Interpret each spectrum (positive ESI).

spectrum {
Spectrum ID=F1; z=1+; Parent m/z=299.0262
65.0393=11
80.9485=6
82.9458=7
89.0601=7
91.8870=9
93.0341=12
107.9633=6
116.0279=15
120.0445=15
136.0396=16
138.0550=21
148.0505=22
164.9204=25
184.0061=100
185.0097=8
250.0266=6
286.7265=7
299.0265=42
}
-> C10H11N4O3S2+; most likely C10H10N4O3S2 as [M+H]+. No structure assigned. Likely class: Benzene and substituted derivatives. tR 2.7 min.
Peaks: 65.0393 C5H5+; 93.0341 C6H5O+; 116.0279 C3H6N3S+; 120.0445 C7H6NO+; 136.0396 C7H6NO2+; 138.0550 C7H8NO2+; 148.0505 C7H6N3O+; 184.0061 C7H6NO3S+; 299.0265 C10H11N4O3S2+ (precursor)
Candidates for C10H10N4O3S2 [M+H]+, with the chance of each: Cc1nnc(NS(=O)(=O)c2ccc(NC=O)cc2)s1 (in silico) 22%; something else 78%

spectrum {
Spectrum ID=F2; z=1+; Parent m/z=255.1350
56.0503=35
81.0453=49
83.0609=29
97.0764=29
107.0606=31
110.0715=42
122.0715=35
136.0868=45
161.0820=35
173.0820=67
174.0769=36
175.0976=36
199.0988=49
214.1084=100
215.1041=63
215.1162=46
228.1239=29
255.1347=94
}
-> The ion is C13H15N6+. This ion alone may not settle the call. tR 8.0 min.
Peaks: 56.0503 C3H6N+; 81.0453 C4H5N2+; 83.0609 C4H7N2+; 97.0764 C5H9N2+; 107.0606 C6H7N2+; 110.0715 C5H8N3+; 122.0715 C6H8N3+; 136.0868 C7H10N3+; 161.0820 C8H9N4+; 173.0820 C9H9N4+; 174.0769 C8H8N5+; 175.0976 C9H11N4+; 199.0988 C11H11N4+; 214.1084 C11H12N5+; 215.1041 C10H11N6+; 215.1162 C11H13N5+•; 228.1239 C12H14N5+; 255.1347 C13H15N6+ (precursor)

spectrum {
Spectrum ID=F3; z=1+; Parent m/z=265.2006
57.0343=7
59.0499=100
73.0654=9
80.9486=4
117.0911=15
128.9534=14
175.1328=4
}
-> C13H29O5+; most likely C13H28O5 as [M+H]+. No structure assigned. Likely class: Organooxygen compounds. tR 3.1 min.
Peaks: 57.0343 C3H5O+; 59.0499 C3H7O+; 73.0654 C4H9O+; 117.0911 C6H13O2+; 175.1328 C9H19O3+
Candidates for C13H28O5 [M+H]+, with the chance of each: COCC(C)OCC(C)OCC(C)OCC(C)O 9%; 2-[2-[2-(2-methoxypropoxy)propoxy]propoxy]propan-1-ol, COC(C)COC(C)COC(C)COC(C)CO 8%; something else 83%

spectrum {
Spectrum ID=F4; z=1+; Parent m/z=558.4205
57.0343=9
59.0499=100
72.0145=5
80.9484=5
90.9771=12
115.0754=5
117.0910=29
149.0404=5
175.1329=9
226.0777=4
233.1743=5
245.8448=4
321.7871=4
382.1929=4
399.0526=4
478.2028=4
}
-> No confident match or formula. tR 4.2 min.

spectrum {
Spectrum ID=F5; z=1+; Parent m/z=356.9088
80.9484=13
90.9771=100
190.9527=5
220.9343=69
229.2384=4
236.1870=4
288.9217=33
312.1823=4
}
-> Unassigned. tR 4.1 min.

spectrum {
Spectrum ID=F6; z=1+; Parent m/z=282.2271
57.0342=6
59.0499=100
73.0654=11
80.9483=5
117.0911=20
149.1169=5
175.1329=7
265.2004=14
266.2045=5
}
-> C13H32NO5+; most likely C13H28O5 as [M+NH4]+. No structure assigned. Likely class: Organooxygen compounds. tR 3.1 min.
Peaks: 57.0342 C3H5O+; 59.0499 C3H7O+; 73.0654 C4H9O+; 117.0911 C6H13O2+; 149.1169 C7H17O3+; 265.2004 C13H29O5+
Candidates for C13H28O5 [M+NH4]+, with the chance of each: 3-[3-[3-(3-methoxypropoxy)propoxy]propoxy]propan-1-ol, COCCCOCCCOCCCOCCCO 10%; COCC(C)OCC(C)OCC(C)OCC(C)O 6%; something else 84%

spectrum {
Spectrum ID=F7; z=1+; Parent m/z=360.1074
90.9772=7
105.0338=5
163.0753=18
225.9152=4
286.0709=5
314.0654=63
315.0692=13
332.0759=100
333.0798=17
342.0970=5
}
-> C18H18NO7+; most likely C18H17NO7 as [M+H]+. No structure assigned. tR 3.3 min.
Peaks: 105.0338 C7H5O+; 163.0753 C10H11O2+; 286.0709 C15H12NO5+; 314.0654 C16H12NO6+; 332.0759 C16H14NO7+; 342.0970 C18H16NO6+

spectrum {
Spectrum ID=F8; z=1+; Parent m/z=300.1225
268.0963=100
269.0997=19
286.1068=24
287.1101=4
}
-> C17H18NO4+; most likely C17H17NO4 as [M+H]+. No structure assigned. Likely class: Coumarins and derivatives. tR 4.3 min.
Peaks: 268.0963 C16H14NO3+; 286.1068 C16H16NO4+
Candidates for C17H17NO4 [M+H]+, with the chance of each: COC(=O)c1cc2cc3c4c(c2oc1=O)CCCN4CCC3 (in silico) 20%; something else 80%

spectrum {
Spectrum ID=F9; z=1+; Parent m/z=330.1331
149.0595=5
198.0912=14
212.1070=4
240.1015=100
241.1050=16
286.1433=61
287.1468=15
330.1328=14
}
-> C18H20NO5+; most likely C18H19NO5 as [M+H]+. No structure assigned. tR 2.5 min.
Peaks: 149.0595 C9H9O2+; 198.0912 C13H12NO+; 212.1070 C14H14NO+; 240.1015 C15H14NO2+; 286.1433 C17H20NO3+; 330.1328 C18H20NO5+ (precursor)

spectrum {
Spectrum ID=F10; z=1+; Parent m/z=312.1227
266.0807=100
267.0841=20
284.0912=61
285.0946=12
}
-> C18H18NO4+; most likely C18H17NO4 as [M+H]+. No structure assigned. tR 4.6 min.
Peaks: 266.0807 C16H12NO3+; 284.0912 C16H14NO4+

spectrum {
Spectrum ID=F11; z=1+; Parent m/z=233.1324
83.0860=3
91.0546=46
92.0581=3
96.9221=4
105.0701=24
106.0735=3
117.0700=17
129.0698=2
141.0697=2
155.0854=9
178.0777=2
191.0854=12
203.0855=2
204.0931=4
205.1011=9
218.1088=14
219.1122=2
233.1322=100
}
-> The ion is C18H17+. tR 3.8 min.
Peaks: 83.0860 C6H11+; 91.0546 C7H7+; 105.0701 C8H9+; 117.0700 C9H9+; 129.0698 C10H9+; 141.0697 C11H9+; 155.0854 C12H11+; 191.0854 C15H11+; 203.0855 C16H11+; 205.1011 C16H13+; 218.1088 C17H14+•; 233.1322 C18H17+ (precursor)

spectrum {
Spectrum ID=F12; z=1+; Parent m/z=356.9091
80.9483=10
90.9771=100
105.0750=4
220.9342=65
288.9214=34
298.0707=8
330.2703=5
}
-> Unknown. tR 3.5 min.

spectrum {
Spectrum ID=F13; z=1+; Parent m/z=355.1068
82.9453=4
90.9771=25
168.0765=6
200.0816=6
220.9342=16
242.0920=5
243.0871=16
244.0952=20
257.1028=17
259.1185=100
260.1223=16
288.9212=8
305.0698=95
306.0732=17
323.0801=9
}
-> C14H19N4O5S+; most likely C14H18N4O5S as [M+H]+. No structure assigned. tR 3.7 min.
Peaks: 168.0765 C7H10N3O2+; 200.0816 C11H10N3O+; 242.0920 C13H12N3O2+; 243.0871 C12H11N4O2+; 244.0952 C12H12N4O2+•; 257.1028 C13H13N4O2+; 259.1185 C13H15N4O2+; 305.0698 C13H13N4O3S+

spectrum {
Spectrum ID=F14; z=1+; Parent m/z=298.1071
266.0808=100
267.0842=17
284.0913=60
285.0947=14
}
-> C17H16NO4+; most likely C17H15NO4 as [M+H]+. No structure assigned. tR 4.2 min.
Peaks: 266.0808 C16H12NO3+; 284.0913 C16H14NO4+

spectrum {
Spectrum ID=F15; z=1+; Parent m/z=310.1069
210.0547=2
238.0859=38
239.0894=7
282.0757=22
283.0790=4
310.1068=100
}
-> Tentative composition C18H16NO4+. tR 2.4 min.
Peaks: 210.0547 C13H8NO2+; 238.0859 C15H12NO2+; 282.0757 C16H12NO4+; 310.1068 C18H16NO4+ (precursor)

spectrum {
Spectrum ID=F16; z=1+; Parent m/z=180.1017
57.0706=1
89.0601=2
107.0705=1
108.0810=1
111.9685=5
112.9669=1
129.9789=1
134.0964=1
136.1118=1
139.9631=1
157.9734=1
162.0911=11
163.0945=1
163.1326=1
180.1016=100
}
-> C10H14NO2+; most likely C10H13NO2 as [M+H]+. No structure assigned. tR 2.7 min.
Peaks: 57.0706 C4H9+; 108.0810 C7H10N+; 134.0964 C9H12N+; 136.1118 C9H14N+; 162.0911 C10H12NO+; 180.1016 C10H14NO2+ (precursor)

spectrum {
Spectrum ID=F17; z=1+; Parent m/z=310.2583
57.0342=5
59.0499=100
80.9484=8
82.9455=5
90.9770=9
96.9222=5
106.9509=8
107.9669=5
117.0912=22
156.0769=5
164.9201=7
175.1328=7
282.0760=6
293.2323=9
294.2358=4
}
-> C15H36NO5+; most likely C15H32O5 as [M+NH4]+. No structure assigned. Likely class: Organooxygen compounds. tR 3.9 min.
Peaks: 57.0342 C3H5O+; 59.0499 C3H7O+; 117.0912 C6H13O2+; 293.2323 C15H33O5+
Candidates for C15H32O5 [M+NH4]+, with the chance of each: CC(O)COC(C)COC(C)COC(C)COC(C)C 19%; CCCOCC(C)OCC(C)OCC(C)OCC(C)O 5%; 2-[2-[2-(2-propoxypropoxy)propoxy]propoxy]propan-1-ol, CCCOC(C)COC(C)COC(C)COC(C)CO (in silico) 4%; CC(C)OC(C)COC(C)COC(C)COC(C)CO 3%; something else 69%

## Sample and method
MS platform: Q Exactive
Run type: pooled QC
Data set: U19 ADNI Go Baseline Metabolomic Samples
Tags: plasma
